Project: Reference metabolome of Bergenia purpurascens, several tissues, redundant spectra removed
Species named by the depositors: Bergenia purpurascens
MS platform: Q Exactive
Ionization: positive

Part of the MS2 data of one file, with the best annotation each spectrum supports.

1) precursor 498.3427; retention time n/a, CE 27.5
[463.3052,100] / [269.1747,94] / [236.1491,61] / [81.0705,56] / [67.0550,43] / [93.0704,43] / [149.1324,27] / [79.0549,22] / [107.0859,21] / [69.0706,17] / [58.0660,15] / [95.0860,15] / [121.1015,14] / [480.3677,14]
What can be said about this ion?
The ion is C27H48NO7+.
Peak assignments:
  463.3052 C27H43O6+ (H2O + NH3 lost)
  269.1747 C15H25O4+
  236.1491 C10H22NO5+
  149.1324 C11H17+
  121.1015 C9H13+
  107.0859 C8H11+
  95.0860 C7H11+
  93.0704 C7H9+
  81.0705 C6H9+
  79.0549 C6H7+
  69.0706 C5H9+
  67.0550 C5H7+

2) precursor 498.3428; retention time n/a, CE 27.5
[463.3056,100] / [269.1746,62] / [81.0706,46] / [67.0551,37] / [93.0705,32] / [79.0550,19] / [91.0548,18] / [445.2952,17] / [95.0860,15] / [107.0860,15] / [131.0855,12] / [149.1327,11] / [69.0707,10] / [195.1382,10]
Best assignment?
C27H48NO7+; most likely C27H44O7 as [M+NH4]+. No structure assigned.
Peak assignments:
  463.3056 C27H43O6+ (H2O + NH3 lost)
  445.2952 C27H41O5+ (2 H2O + NH3 lost)
  269.1746 C15H25O4+
  195.1382 C12H19O2+
  149.1327 C11H17+
  131.0855 C10H11+
  107.0860 C8H11+
  95.0860 C7H11+
  93.0705 C7H9+
  91.0548 C7H7+
  81.0706 C6H9+
  79.0550 C6H7+
  69.0707 C5H9+
  67.0551 C5H7+

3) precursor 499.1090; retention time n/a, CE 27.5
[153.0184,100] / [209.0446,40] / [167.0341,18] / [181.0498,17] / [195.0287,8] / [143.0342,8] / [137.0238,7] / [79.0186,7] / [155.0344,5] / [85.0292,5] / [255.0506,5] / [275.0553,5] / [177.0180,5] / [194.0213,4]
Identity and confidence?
The ion is C21H23O14+.
Peak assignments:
  275.0553 C14H11O6+
  255.0506 C11H11O7+
  209.0446 C10H9O5+
  195.0287 C9H7O5+
  181.0498 C9H9O4+
  177.0180 C9H5O4+
  167.0341 C8H7O4+
  155.0344 C7H7O4+
  153.0184 C7H5O4+
  143.0342 C6H7O4+
  137.0238 C7H5O3+
  85.0292 C4H5O2+
  79.0186 C5H3O+

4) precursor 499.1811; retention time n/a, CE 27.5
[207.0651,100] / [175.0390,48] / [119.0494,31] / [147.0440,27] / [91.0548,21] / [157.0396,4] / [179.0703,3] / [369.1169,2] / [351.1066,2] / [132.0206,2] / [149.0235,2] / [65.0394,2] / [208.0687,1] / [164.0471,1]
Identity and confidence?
The ion is C23H31O12+. Likely class: Cinnamic acids and derivatives.
Peak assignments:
  207.0651 C11H11O4+
  175.0390 C10H7O3+
  147.0440 C9H7O2+
  119.0494 C8H7O+
  91.0548 C7H7+

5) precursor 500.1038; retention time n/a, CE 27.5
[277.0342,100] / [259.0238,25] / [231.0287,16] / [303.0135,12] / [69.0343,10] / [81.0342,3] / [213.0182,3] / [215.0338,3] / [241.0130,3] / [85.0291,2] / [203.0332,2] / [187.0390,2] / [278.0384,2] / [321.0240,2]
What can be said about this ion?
C20H22NO14+; most likely C20H18O14 as [M+NH4]+. No structure assigned.
Peak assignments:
  277.0342 C13H9O7+
  259.0238 C13H7O6+
  231.0287 C12H7O5+
  69.0343 C4H5O+

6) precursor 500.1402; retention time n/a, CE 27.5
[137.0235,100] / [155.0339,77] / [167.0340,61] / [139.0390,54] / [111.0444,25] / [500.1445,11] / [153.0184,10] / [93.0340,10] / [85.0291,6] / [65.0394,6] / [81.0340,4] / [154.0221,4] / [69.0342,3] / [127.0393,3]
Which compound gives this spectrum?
C21H26NO13+; most likely C21H22O13 as [M+NH4]+. No structure assigned.
Possible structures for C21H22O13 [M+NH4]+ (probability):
  O=C(O)Cc1c(O)cc(OC2OC(CO)C(O)C(O)C2O)cc1OC(=O)c1ccc(O)c(O)c1 (15%)
  O=C(O)Cc1c(O)cc(O)cc1OC1OC(COC(=O)c2ccc(O)c(O)c2)C(O)C(O)C1O (in silico) (4%)
  none of these (81%)
Peak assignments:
  500.1445 precursor
  167.0340 C8H7O4+
  155.0339 C7H7O4+
  153.0184 C7H5O4+
  139.0390 C7H7O3+
  137.0235 C7H5O3+
  111.0444 C6H7O2+
  93.0340 C6H5O+
  85.0291 C4H5O2+
  81.0340 C5H5O+
  65.0394 C5H5+

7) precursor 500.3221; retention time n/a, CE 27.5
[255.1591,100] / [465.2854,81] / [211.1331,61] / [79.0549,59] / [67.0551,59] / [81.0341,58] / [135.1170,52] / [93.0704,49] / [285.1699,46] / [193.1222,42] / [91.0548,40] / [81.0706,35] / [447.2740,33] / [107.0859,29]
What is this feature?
C26H46NO8+; most likely C26H42O8 as [M+NH4]+. No structure assigned.
Peak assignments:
  465.2854 C26H41O7+ (H2O + NH3 lost)
  447.2740 C26H39O6+ (2 H2O + NH3 lost)
  285.1699 C15H25O5+
  255.1591 C14H23O4+
  211.1331 C12H19O3+
  193.1222 C12H17O2+
  135.1170 C10H15+
  107.0859 C8H11+
  93.0704 C7H9+
  91.0548 C7H7+
  81.0706 C6H9+
  81.0341 C5H5O+
  79.0549 C6H7+
  67.0551 C5H7+

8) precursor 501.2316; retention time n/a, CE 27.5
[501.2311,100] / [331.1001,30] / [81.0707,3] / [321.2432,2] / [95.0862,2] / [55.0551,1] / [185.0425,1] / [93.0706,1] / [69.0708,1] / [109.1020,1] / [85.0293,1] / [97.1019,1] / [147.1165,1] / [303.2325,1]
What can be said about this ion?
Unknown.

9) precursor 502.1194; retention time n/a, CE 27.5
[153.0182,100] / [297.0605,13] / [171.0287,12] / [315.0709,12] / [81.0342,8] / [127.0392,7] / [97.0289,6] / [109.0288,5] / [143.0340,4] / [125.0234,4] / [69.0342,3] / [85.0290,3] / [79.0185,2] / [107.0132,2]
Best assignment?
Putatively [3,4,5-trihydroxy-6-(3,4,5-trihydroxybenzoyl)oxyoxan-2-yl]methyl 3,4,5-trihydroxybenzoate (C20H20O14, [M+NH4]+): O=C(OCC1OC(OC(=O)c2cc(O)c(O)c(O)c2)C(O)C(O)C1O)c1cc(O)c(O)c(O)c1 No standard was run, so an isomer is possible.
Peak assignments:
  315.0709 C13H15O9+ (C7H9NO5 lost)
  297.0605 C13H13O8+
  171.0287 C7H7O5+
  153.0182 C7H5O4+
  143.0340 C6H7O4+
  127.0392 C6H7O3+
  125.0234 C6H5O3+
  109.0288 C6H5O2+
  97.0289 C5H5O2+
  85.0290 C4H5O2+
  81.0342 C5H5O+
  79.0185 C5H3O+
  69.0342 C4H5O+

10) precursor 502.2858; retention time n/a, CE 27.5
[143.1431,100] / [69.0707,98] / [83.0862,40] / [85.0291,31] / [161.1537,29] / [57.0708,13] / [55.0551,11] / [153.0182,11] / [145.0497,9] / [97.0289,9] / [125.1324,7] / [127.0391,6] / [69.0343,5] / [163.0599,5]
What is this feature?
C21H44NO12+; most likely C21H40O12 as [M+NH4]+. No structure assigned. Likely class: Fatty Acyls.
Peak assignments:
  163.0599 C6H11O5+
  161.1537 C9H21O2+
  153.0182 C7H5O4+
  145.0497 C6H9O4+
  143.1431 C9H19O+
  127.0391 C6H7O3+
  125.1324 C9H17+
  97.0289 C5H5O2+
  85.0291 C4H5O2+
  83.0862 C6H11+
  69.0707 C5H9+
  69.0343 C4H5O+
  57.0708 C4H9+
  55.0551 C4H7+

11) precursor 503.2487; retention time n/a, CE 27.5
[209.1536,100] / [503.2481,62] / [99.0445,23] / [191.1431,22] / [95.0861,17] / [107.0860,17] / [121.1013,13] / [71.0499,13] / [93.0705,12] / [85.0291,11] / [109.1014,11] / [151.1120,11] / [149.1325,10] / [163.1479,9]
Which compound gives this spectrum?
The ion is C24H39O11+. Likely class: Fatty Acyls.
Peak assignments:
  503.2481 precursor
  209.1536 C13H21O2+
  191.1431 C13H19O+
  163.1479 C12H19+
  151.1120 C10H15O+
  149.1325 C11H17+
  121.1013 C9H13+
  109.1014 C8H13+
  107.0860 C8H11+
  99.0445 C5H7O2+
  95.0861 C7H11+
  93.0705 C7H9+
  85.0291 C4H5O2+
  71.0499 C4H7O+

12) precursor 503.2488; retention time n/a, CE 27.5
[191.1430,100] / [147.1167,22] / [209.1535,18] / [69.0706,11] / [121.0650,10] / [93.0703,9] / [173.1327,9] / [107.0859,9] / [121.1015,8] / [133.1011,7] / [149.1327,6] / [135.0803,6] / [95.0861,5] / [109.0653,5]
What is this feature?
The ion is C24H39O11+.
Peak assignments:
  209.1535 C13H21O2+
  191.1430 C13H19O+
  173.1327 C13H17+
  149.1327 C11H17+
  147.1167 C11H15+
  135.0803 C9H11O+
  133.1011 C10H13+
  121.1015 C9H13+
  121.0650 C8H9O+
  109.0653 C7H9O+
  107.0859 C8H11+
  95.0861 C7H11+
  93.0703 C7H9+
  69.0706 C5H9+

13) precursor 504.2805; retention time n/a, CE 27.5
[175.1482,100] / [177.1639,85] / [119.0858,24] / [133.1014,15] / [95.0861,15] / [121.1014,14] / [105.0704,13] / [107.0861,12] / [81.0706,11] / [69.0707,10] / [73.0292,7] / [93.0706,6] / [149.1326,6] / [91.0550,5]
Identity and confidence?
C24H42NO10+; most likely C24H38O10 as [M+NH4]+. No structure assigned.
Peak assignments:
  177.1639 C13H21+
  175.1482 C13H19+
  149.1326 C11H17+
  133.1014 C10H13+
  121.1014 C9H13+
  119.0858 C9H11+
  107.0861 C8H11+
  105.0704 C8H9+
  95.0861 C7H11+
  93.0706 C7H9+
  91.0550 C7H7+
  81.0706 C6H9+
  73.0292 C3H5O2+
  69.0707 C5H9+

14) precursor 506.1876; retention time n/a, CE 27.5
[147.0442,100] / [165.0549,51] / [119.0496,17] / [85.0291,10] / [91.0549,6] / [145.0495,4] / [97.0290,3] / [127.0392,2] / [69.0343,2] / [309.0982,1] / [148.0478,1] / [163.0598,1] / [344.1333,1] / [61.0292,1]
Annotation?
C21H32NO13+; most likely C21H28O13 as [M+NH4]+. No structure assigned. Likely class: Cinnamic acids and derivatives.
Possible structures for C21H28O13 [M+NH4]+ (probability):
  O=C(C=Cc1ccc(OC2OC(CO)C(O)C(O)C2O)cc1)OC1OC(CO)C(O)C(O)C1O (in silico) (20%)
  none of these (80%)
Peak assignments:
  165.0549 C9H9O3+
  147.0442 C9H7O2+
  119.0496 C8H7O+
  91.0549 C7H7+
  85.0291 C4H5O2+

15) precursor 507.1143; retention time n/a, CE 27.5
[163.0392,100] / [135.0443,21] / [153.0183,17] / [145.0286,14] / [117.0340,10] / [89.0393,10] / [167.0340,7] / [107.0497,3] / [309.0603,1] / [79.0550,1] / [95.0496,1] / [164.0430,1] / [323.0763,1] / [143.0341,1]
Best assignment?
The ion is C23H23O13+.
Peak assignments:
  167.0340 C8H7O4+
  163.0392 C9H7O3+
  153.0183 C7H5O4+
  145.0286 C9H5O2+
  135.0443 C8H7O2+
  117.0340 C8H5O+
  89.0393 C7H5+

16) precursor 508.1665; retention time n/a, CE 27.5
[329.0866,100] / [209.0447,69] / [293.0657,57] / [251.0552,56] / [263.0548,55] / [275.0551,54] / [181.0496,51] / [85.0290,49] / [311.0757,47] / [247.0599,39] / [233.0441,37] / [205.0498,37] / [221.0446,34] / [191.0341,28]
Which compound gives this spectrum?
The ion is C20H30NO14+.
Peak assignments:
  329.0866 C14H17O9+ (C6H13NO5 lost)
  311.0757 C14H15O8+ (C6H15NO6 lost)
  275.0551 C14H11O6+
  263.0548 C13H11O6+
  251.0552 C12H11O6+
  247.0599 C13H11O5+
  233.0441 C12H9O5+
  221.0446 C11H9O5+
  209.0447 C10H9O5+
  205.0498 C11H9O4+
  191.0341 C10H7O4+
  181.0496 C9H9O4+
  85.0290 C4H5O2+

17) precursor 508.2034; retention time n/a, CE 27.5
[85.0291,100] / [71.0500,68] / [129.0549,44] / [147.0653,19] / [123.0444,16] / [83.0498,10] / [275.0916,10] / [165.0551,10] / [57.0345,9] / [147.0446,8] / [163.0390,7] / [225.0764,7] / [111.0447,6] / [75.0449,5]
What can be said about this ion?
C21H34NO13+; most likely C21H30O13 as [M+NH4]+. No structure assigned.
Peak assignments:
  275.0916 C15H15O5+
  225.0764 C11H13O5+
  165.0551 C9H9O3+
  163.0390 C9H7O3+
  147.0653 C6H11O4+
  147.0446 C9H7O2+
  129.0549 C6H9O3+
  123.0444 C7H7O2+
  111.0447 C6H7O2+
  85.0291 C4H5O2+
  83.0498 C5H7O+
  75.0449 C3H7O2+
  71.0500 C4H7O+
  57.0345 C3H5O+

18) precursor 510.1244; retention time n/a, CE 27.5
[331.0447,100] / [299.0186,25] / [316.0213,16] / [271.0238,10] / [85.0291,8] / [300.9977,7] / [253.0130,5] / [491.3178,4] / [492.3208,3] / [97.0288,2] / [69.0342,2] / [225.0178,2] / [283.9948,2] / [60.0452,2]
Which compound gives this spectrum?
3,3'-Di-O-Methylellagic Acid 4'-Glucoside, COc1c(O)cc2c(=O)oc3c(OC)c(OC4OC(CO)C(O)C(O)C4O)cc4c(=O)oc1c2c34 or a close isomer (C22H20O13, [M+NH4]+). Likely class: Tannins.
Possible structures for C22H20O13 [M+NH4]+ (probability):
  3,3'-Di-O-Methylellagic Acid 4'-Glucoside, COc1c(O)cc2c(=O)oc3c(OC)c(OC4OC(CO)C(O)C(O)C4O)cc4c(=O)oc1c2c34 (43%)
  none of these (57%)
Peak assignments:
  331.0447 C16H11O8+ (C6H13NO5 lost)
  316.0213 C15H8O8+•
  85.0291 C4H5O2+

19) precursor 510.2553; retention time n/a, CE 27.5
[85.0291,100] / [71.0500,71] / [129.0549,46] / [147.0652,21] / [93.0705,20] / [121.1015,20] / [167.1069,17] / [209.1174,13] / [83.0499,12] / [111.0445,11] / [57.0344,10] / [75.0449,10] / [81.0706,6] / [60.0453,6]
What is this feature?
C22H40NO12+; most likely C22H36O12 as [M+NH4]+. No structure assigned.
Peak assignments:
  209.1174 C12H17O3+
  167.1069 C10H15O2+
  147.0652 C6H11O4+
  129.0549 C6H9O3+
  121.1015 C9H13+
  111.0445 C6H7O2+
  93.0705 C7H9+
  85.0291 C4H5O2+
  83.0499 C5H7O+
  81.0706 C6H9+
  75.0449 C3H7O2+
  71.0500 C4H7O+
  57.0344 C3H5O+

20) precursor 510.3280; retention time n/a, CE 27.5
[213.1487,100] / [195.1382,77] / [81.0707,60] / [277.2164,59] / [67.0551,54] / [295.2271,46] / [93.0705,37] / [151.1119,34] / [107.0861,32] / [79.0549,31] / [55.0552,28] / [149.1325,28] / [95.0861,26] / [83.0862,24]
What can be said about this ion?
C24H48NO10+; most likely C24H44O10 as [M+NH4]+. No structure assigned. Likely class: Fatty Acyls.
Peak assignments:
  277.2164 C18H29O2+
  213.1487 C12H21O3+
  195.1382 C12H19O2+
  151.1119 C10H15O+
  149.1325 C11H17+
  107.0861 C8H11+
  95.0861 C7H11+
  93.0705 C7H9+
  83.0862 C6H11+
  81.0707 C6H9+
  79.0549 C6H7+
  67.0551 C5H7+
  55.0552 C4H7+

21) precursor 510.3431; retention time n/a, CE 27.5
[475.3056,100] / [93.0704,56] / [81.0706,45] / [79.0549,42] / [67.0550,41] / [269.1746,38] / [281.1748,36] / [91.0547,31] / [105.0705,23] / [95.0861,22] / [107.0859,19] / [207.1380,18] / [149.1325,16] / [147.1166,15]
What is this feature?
C28H48NO7+; most likely C28H44O7 as [M+NH4]+. No structure assigned.
Peak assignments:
  475.3056 C28H43O6+ (H2O + NH3 lost)
  281.1748 C16H25O4+
  269.1746 C15H25O4+
  207.1380 C13H19O2+
  149.1325 C11H17+
  147.1166 C11H15+
  107.0859 C8H11+
  105.0705 C8H9+
  95.0861 C7H11+
  93.0704 C7H9+
  91.0547 C7H7+
  81.0706 C6H9+
  79.0549 C6H7+
  67.0550 C5H7+

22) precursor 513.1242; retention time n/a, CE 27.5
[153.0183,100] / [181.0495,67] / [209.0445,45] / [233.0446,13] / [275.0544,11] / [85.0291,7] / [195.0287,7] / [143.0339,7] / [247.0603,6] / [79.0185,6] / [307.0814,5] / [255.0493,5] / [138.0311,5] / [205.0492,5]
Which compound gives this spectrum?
Best ion formula, uncertain: C22H25O14+.
Peak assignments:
  307.0814 C15H15O7+
  275.0544 C14H11O6+
  255.0493 C11H11O7+
  247.0603 C13H11O5+
  233.0446 C12H9O5+
  209.0445 C10H9O5+
  205.0492 C11H9O4+
  195.0287 C9H7O5+
  181.0495 C9H9O4+
  153.0183 C7H5O4+
  143.0339 C6H7O4+
  85.0291 C4H5O2+
  79.0185 C5H3O+

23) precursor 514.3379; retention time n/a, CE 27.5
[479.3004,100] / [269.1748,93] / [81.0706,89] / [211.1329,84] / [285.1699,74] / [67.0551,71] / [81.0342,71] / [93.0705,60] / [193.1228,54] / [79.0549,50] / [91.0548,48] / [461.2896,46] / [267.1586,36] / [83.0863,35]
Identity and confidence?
C27H48NO8+; most likely C27H44O8 as [M+NH4]+. No structure assigned.
Peak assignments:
  479.3004 C27H43O7+ (H2O + NH3 lost)
  461.2896 C27H41O6+ (2 H2O + NH3 lost)
  285.1699 C15H25O5+
  269.1748 C15H25O4+
  267.1586 C15H23O4+
  211.1329 C12H19O3+
  193.1228 C12H17O2+
  93.0705 C7H9+
  91.0548 C7H7+
  83.0863 C6H11+
  81.0706 C6H9+
  81.0342 C5H5O+
  79.0549 C6H7+
  67.0551 C5H7+

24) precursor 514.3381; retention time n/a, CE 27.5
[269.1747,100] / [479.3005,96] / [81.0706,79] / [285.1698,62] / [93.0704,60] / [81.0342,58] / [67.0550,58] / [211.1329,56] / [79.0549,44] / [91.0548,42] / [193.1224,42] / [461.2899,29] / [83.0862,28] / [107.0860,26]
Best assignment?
C27H48NO8+; most likely C27H44O8 as [M+NH4]+. No structure assigned.
Peak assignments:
  479.3005 C27H43O7+ (H2O + NH3 lost)
  461.2899 C27H41O6+ (2 H2O + NH3 lost)
  285.1698 C15H25O5+
  269.1747 C15H25O4+
  211.1329 C12H19O3+
  193.1224 C12H17O2+
  107.0860 C8H11+
  93.0704 C7H9+
  91.0548 C7H7+
  83.0862 C6H11+
  81.0706 C6H9+
  81.0342 C5H5O+
  79.0549 C6H7+
  67.0550 C5H7+

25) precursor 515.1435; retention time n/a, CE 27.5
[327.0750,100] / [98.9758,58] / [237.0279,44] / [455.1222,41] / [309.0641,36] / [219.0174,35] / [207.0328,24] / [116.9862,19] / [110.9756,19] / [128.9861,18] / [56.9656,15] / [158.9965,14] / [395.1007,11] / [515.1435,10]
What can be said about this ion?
No confident match or formula.

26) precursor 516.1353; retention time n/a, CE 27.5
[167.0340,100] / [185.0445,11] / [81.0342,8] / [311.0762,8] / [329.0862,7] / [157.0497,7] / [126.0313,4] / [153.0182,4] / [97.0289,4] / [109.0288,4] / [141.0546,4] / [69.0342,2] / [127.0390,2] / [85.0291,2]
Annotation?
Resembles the [M+NH4]+ spectrum of [3,4,5-trihydroxy-6-(3,4,5-trihydroxybenzoyl)oxyoxan-2-yl]methyl 3,4,5-trihydroxybenzoate (O=C(OCC1OC(OC(=O)c2cc(O)c(O)c(O)c2)C(O)C(O)C1O)c1cc(O)c(O)c(O)c1, m/z 502.1191); the precursor differs by +CH2. So [M+NH4]+ of C21H22O14. Suggests one more CH2 (methylated form or homolog). The link is tentative.
Peak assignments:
  329.0862 C14H17O9+ (C7H9NO5 lost)
  311.0762 C14H15O8+
  185.0445 C8H9O5+
  167.0340 C8H7O4+
  157.0497 C7H9O4+
  153.0182 C7H5O4+
  141.0546 C7H9O3+
  127.0390 C6H7O3+
  109.0288 C6H5O2+
  97.0289 C5H5O2+
  85.0291 C4H5O2+
  81.0342 C5H5O+
  69.0342 C4H5O+

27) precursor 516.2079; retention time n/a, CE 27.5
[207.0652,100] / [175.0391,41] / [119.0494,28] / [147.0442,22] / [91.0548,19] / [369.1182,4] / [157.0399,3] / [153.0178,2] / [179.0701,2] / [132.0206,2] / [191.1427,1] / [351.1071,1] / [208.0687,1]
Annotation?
C23H34NO12+; most likely C23H30O12 as [M+NH4]+. No structure assigned.
Possible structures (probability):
  COc1cc(C=CC(=O)OCC2OC(OC3CC(=O)OC(C)C3)C(O)C(O)C2O)cc(OC)c1O as [M+NH4]+ (in silico) (6%)
  COc1cc(C=CC(=O)OCC2OC(OC3C(=O)OCCC3C)C(O)C(O)C2O)cc(OC)c1O as [M+NH4]+ (in silico) (4%)
  COc1cc(C=CC(=O)OCC2OC(OC(C)(C)C(=O)NCCO)C(O)C(O)C2O)cc(OC)c1O as [M+H]+ (in silico) (3%)
  none of these (87%)
Peak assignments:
  369.1182 C17H21O9+ (C6H13NO3 lost)
  207.0652 C11H11O4+
  175.0391 C10H7O3+
  147.0442 C9H7O2+
  119.0494 C8H7O+
  91.0548 C7H7+

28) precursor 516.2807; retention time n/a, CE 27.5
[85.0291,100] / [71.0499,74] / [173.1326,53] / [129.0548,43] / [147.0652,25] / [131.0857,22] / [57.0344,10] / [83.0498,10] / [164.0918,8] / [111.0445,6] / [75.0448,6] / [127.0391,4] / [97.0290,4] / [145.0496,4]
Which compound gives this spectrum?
C25H42NO10+; most likely C25H38O10 as [M+NH4]+. No structure assigned. Likely class: Organooxygen compounds.
Peak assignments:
  173.1326 C13H17+
  164.0918 C6H14NO4+
  147.0652 C6H11O4+
  131.0857 C10H11+
  129.0548 C6H9O3+
  127.0391 C6H7O3+
  111.0445 C6H7O2+
  85.0291 C4H5O2+
  83.0498 C5H7O+
  75.0448 C3H7O2+
  71.0499 C4H7O+
  57.0344 C3H5O+

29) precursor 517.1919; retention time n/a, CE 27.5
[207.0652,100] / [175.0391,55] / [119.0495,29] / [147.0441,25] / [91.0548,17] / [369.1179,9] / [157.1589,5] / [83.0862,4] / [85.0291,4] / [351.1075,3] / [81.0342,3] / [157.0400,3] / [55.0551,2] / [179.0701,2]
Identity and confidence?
C23H33O13+; most likely C23H32O13 as [M+H]+. No structure assigned.
Peak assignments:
  369.1179 C17H21O9+ (C6H12O4 lost)
  207.0652 C11H11O4+
  175.0391 C10H7O3+
  157.1589 C10H21O+
  147.0441 C9H7O2+
  119.0495 C8H7O+
  91.0548 C7H7+
  83.0862 C6H11+

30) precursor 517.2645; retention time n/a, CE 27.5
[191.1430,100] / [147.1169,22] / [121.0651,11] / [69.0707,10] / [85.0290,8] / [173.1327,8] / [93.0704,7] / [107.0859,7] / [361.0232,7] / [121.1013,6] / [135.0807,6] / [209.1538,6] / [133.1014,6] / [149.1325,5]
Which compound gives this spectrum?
C25H41O11+; most likely C25H40O11 as [M+H]+. No structure assigned. Likely class: Fatty Acyls.
Peak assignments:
  209.1538 C13H21O2+
  191.1430 C13H19O+
  173.1327 C13H17+
  149.1325 C11H17+
  147.1169 C11H15+
  135.0807 C9H11O+
  133.1014 C10H13+
  121.1013 C9H13+
  121.0651 C8H9O+
  107.0859 C8H11+
  93.0704 C7H9+
  85.0290 C4H5O2+
  69.0707 C5H9+

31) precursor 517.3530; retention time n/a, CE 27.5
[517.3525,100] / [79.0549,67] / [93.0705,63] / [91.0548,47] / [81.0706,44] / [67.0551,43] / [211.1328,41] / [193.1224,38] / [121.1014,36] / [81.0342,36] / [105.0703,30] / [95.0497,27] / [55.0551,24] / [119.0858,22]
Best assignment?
The ion is C31H49O6+.
Peak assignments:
  517.3525 precursor
  211.1328 C12H19O3+
  193.1224 C12H17O2+
  121.1014 C9H13+
  119.0858 C9H11+
  105.0703 C8H9+
  95.0497 C6H7O+
  93.0705 C7H9+
  91.0548 C7H7+
  81.0706 C6H9+
  81.0342 C5H5O+
  79.0549 C6H7+
  67.0551 C5H7+
  55.0551 C4H7+

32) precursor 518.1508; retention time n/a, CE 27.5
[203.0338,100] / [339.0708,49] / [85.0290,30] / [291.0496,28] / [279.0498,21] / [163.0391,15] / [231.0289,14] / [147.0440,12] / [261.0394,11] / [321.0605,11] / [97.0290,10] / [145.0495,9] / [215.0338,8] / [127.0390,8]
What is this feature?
C21H28NO14+; most likely C21H24O14 as [M+NH4]+. No structure assigned.
Peak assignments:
  339.0708 C15H15O9+ (C6H13NO5 lost)
  321.0605 C15H13O8+ (C6H15NO6 lost)
  291.0496 C14H11O7+
  279.0498 C13H11O7+
  261.0394 C13H9O6+
  231.0289 C12H7O5+
  215.0338 C12H7O4+
  203.0338 C11H7O4+
  163.0391 C9H7O3+
  147.0440 C9H7O2+
  145.0495 C6H9O4+
  127.0390 C6H7O3+
  97.0290 C5H5O2+
  85.0290 C4H5O2+

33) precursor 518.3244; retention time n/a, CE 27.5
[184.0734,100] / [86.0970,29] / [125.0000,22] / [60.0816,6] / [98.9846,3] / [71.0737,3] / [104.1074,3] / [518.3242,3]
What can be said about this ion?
lysophosphatidylcholine; LPC 18:3; C26H48NO7P; [M+H]+.
Peak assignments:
  518.3242 precursor
  184.0734 C5H15NO4P+
  125.0000 C2H6O4P+
  86.0970 C5H12N+
  60.0816 C3H10N+
